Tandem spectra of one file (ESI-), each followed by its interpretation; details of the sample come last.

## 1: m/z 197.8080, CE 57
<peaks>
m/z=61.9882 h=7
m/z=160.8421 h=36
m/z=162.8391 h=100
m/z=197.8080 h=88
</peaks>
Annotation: No confident match or formula. RT 2.1 min.

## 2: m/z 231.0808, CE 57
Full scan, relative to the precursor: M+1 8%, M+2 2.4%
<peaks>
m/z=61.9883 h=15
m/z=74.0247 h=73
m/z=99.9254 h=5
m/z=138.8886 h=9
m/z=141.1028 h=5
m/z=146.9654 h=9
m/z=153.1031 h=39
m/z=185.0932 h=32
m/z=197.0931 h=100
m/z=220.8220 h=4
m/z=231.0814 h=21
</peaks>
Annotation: Ion formula C9H15N2O3S-; adduct and structure open. Class: Carboxylic acids and derivatives. RT 2.1 min.
Annotated peaks: 74.0247 C2H4NO2- (C7H11NOS lost) | 141.1028 C7H13N2O- (C2H2O2S lost) | 153.1031 C8H13N2O- (CH2O2S lost) | 185.0932 C8H13N2O3- (CH2S lost) | 197.0931 C9H13N2O3- (H2S lost) | 231.0814 C9H15N2O3S- precursor

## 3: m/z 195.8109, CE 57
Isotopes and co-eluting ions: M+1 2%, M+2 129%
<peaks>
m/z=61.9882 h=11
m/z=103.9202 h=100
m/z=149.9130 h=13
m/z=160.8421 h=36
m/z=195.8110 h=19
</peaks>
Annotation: Unassigned. RT 2.2 min.

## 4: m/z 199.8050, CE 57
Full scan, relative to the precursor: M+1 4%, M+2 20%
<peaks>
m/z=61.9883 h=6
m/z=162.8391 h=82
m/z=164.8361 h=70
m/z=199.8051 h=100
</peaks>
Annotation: Not annotated. RT 2.2 min.

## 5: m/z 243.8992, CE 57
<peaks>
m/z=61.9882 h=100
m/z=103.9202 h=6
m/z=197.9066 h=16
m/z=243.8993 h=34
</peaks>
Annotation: Unknown. RT 2.2 min.

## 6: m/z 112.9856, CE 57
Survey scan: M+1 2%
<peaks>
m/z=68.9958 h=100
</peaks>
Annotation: Likely formula C2HF3O2 ([M-H]-, ion C2F3O2-). RT 2.2 min.
Possible structures for C2HF3O2 [M-H]- (probability): Trifluoroacetic acid, O=C(O)C(F)(F)F: 0.47 | 2,2-difluoro-2-hydroxyacetyl fluoride, O=C(F)C(O)(F)F: 0.07 | 3,3,4-trifluorodioxetane, FC1OOC1(F)F: 0.03 | something else: 0.43
Annotated peaks: 68.9958 CF3- (CO2 lost)

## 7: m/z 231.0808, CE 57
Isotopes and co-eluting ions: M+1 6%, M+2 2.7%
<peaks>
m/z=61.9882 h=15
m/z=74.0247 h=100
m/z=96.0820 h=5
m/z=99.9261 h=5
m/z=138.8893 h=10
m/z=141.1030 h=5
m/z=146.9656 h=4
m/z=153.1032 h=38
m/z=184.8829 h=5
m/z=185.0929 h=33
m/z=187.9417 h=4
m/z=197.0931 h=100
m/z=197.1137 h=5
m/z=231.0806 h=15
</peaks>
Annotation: Ion formula C9H15N2O3S-; adduct and structure open. Class: Carboxylic acids and derivatives. RT 2.2 min.
Annotated peaks: 74.0247 C2H4NO2- (C7H11NOS lost) | 96.0820 C6H10N- (C3H5NO3S lost) | 141.1030 C7H13N2O- (C2H2O2S lost) | 153.1032 C8H13N2O- (CH2O2S lost) | 185.0929 C8H13N2O3- (CH2S lost) | 197.0931 C9H13N2O3- (H2S lost) | 231.0806 C9H15N2O3S- precursor

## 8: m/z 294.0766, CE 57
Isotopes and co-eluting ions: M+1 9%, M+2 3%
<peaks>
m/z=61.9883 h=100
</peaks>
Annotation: Ion formula C9H16N3O6S-; adduct and structure open. RT 2.3 min.

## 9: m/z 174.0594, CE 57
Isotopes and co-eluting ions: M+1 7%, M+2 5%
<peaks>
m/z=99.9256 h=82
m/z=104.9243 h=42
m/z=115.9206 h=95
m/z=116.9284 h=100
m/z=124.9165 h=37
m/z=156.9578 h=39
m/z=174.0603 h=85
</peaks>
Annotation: Unknown. RT 2.3 min.

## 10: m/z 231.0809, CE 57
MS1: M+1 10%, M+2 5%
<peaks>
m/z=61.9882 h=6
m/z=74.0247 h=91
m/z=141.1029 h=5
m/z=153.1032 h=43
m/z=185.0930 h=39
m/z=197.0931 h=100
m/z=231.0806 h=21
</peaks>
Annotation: Likely formula C9H16N2O3S ([M-H]-, ion C9H15N2O3S-). RT 2.3 min.
Possible structures for C9H16N2O3S [M-H]- (probability): CCCC1NC(C(=O)NCC(=O)O)CS1 (in silico): 0.09 | CC(C)C1NC(C(=O)NCC(=O)O)CS1 (in silico): 0.05 | something else: 0.86
Annotated peaks: 74.0247 C2H4NO2- (C7H11NOS lost) | 141.1029 C7H13N2O- (C2H2O2S lost) | 153.1032 C8H13N2O- (CH2O2S lost) | 185.0930 C8H13N2O3- (CH2S lost) | 197.0931 C9H13N2O3- (H2S lost) | 231.0806 C9H15N2O3S- precursor

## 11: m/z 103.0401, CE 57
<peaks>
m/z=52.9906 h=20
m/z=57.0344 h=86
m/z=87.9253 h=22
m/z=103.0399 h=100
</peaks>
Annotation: Ion formula C4H7O3-; adduct and structure open. RT 2.3 min.
Annotated peaks: 57.0344 C3H5O- (CH2O2 lost) | 103.0399 C4H7O3- precursor

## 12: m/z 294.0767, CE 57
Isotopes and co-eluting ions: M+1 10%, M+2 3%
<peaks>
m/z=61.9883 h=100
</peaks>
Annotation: Ion formula C9H16N3O6S-; adduct and structure open. RT 2.4 min.

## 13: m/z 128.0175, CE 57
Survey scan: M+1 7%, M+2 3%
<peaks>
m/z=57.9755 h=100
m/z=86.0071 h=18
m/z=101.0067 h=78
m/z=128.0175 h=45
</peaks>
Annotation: Likely formula C5H7NOS ([M-H]-, ion C5H6NOS-). RT 2.4 min.
Possible structures for C5H7NOS [M-H]- (probability): 3-oxobutan-2-yl thiocyanate, CC(=O)C(C)SC#N: 0.10 | something else: 0.90
Annotated peaks: 57.9755 CNS- (C4H6O lost) | 86.0071 C3H4NS- (C2H2O lost) | 101.0067 C4H5OS- (HCN lost) | 128.0175 C5H6NOS- precursor

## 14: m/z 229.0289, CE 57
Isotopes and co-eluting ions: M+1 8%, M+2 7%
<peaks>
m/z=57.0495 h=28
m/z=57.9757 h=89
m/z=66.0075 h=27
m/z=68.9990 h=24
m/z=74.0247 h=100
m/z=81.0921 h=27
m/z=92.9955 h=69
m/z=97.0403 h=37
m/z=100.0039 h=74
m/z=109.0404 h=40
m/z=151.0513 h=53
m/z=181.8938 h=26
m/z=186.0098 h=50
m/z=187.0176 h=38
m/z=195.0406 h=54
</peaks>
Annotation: Likely formula C8H10N2O4S ([M-H]-, ion C8H9N2O4S-). Class: Carboxylic acids and derivatives. RT 2.4 min.
Annotated peaks: 57.9757 CNS- (C7H9NO4 lost) | 68.9990 C3HO2- (C5H8N2O2S lost) | 74.0247 C2H4NO2- (C6H5NO2S lost) | 97.0403 C4H5N2O- (C4H4O3S lost) | 100.0039 C3H2NO3- (C5H7NOS lost) | 109.0404 C5H5N2O- (C3H4O3S lost) | 151.0513 C7H7N2O2- (CH2O2S lost) | 186.0098 C6H6N2O3S-• | 187.0176 C6H7N2O3S- (C2H2O lost) | 195.0406 C8H7N2O4- (H2S lost)

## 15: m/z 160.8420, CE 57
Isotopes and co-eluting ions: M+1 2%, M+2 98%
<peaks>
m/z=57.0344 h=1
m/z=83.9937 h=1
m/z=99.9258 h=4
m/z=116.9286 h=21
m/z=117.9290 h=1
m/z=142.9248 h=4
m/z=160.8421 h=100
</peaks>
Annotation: No annotation. RT 2.5 min.

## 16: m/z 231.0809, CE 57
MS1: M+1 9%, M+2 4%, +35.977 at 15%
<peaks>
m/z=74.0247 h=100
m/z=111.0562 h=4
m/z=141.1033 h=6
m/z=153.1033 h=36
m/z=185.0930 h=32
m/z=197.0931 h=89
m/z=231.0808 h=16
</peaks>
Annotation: Ion formula C9H15N2O3S-; adduct and structure open. RT 2.5 min.
Annotated peaks: 74.0247 C2H4NO2- (C7H11NOS lost) | 111.0562 C5H7N2O- (C4H8O2S lost) | 141.1033 C7H13N2O- (C2H2O2S lost) | 153.1033 C8H13N2O- (CH2O2S lost) | 185.0930 C8H13N2O3- (CH2S lost) | 197.0931 C9H13N2O3- (H2S lost) | 231.0808 C9H15N2O3S- precursor

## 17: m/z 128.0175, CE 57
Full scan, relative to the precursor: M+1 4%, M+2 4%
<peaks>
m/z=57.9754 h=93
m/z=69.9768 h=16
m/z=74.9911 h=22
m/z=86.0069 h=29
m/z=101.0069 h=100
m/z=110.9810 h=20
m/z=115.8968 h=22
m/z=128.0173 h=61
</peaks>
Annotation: Likely formula C5H7NOS ([M-H]-, ion C5H6NOS-). RT 2.5 min.
Possible structures for C5H7NOS [M-H]- (probability): 3-oxobutan-2-yl thiocyanate, CC(=O)C(C)SC#N: 0.10 | something else: 0.90
Annotated peaks: 57.9754 CNS- (C4H6O lost) | 74.9911 C2H3OS- (C3H3N lost) | 86.0069 C3H4NS- (C2H2O lost) | 101.0069 C4H5OS- (HCN lost) | 128.0173 C5H6NOS- precursor

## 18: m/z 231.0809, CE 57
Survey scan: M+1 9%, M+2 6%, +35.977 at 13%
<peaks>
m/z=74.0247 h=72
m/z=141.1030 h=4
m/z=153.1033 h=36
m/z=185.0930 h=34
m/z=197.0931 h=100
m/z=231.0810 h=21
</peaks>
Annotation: Ion formula C9H15N2O3S-; adduct and structure open. RT 2.6 min.
Annotated peaks: 74.0247 C2H4NO2- (C7H11NOS lost) | 141.1030 C7H13N2O- (C2H2O2S lost) | 153.1033 C8H13N2O- (CH2O2S lost) | 185.0930 C8H13N2O3- (CH2S lost) | 197.0931 C9H13N2O3- (H2S lost) | 231.0810 C9H15N2O3S- precursor

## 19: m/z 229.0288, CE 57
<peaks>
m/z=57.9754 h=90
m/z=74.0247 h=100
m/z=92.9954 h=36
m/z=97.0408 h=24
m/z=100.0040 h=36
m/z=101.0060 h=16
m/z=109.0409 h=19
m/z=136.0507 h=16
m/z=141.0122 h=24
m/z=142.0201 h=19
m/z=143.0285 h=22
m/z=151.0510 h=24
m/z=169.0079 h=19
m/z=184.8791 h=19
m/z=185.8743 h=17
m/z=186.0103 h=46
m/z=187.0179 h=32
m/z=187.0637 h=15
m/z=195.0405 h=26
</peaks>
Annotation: Ion formula C8H9N2O4S-; adduct and structure open. RT 2.6 min.
Annotated peaks: 57.9754 CNS- (C7H9NO4 lost) | 74.0247 C2H4NO2- (C6H5NO2S lost) | 97.0408 C4H5N2O- (C4H4O3S lost) | 100.0040 C3H2NO3- (C5H7NOS lost) | 109.0409 C5H5N2O- (C3H4O3S lost) | 141.0122 C5H5N2OS- (C3H4O3 lost) | 142.0201 C5H6N2OS-• | 143.0285 C5H7N2OS- (C3H2O3 lost) | 151.0510 C7H7N2O2- (CH2O2S lost) | 169.0079 C6H5N2O2S- (C2H4O2 lost) | 186.0103 C6H6N2O3S-• | 187.0179 C6H7N2O3S- (C2H2O lost) | 195.0405 C8H7N2O4- (H2S lost)

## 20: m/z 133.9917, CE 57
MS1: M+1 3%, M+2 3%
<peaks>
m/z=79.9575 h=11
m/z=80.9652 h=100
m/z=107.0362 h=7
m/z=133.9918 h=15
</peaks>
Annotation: Ion formula C3H4NO3S-; adduct and structure open. RT 2.6 min.
Annotated peaks: 80.9652 HO3S- (C3H3N lost) | 133.9918 C3H4NO3S- precursor

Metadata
Sample origin: Homo sapiens
Instrument: Thermo Q Exactive HF hybrid Orbitrap
Material: A549 cells
Time: 4 days
Treatment: mock infection (DMEM only)
Strain: A549
Sample metadata: genotype: Human
Project: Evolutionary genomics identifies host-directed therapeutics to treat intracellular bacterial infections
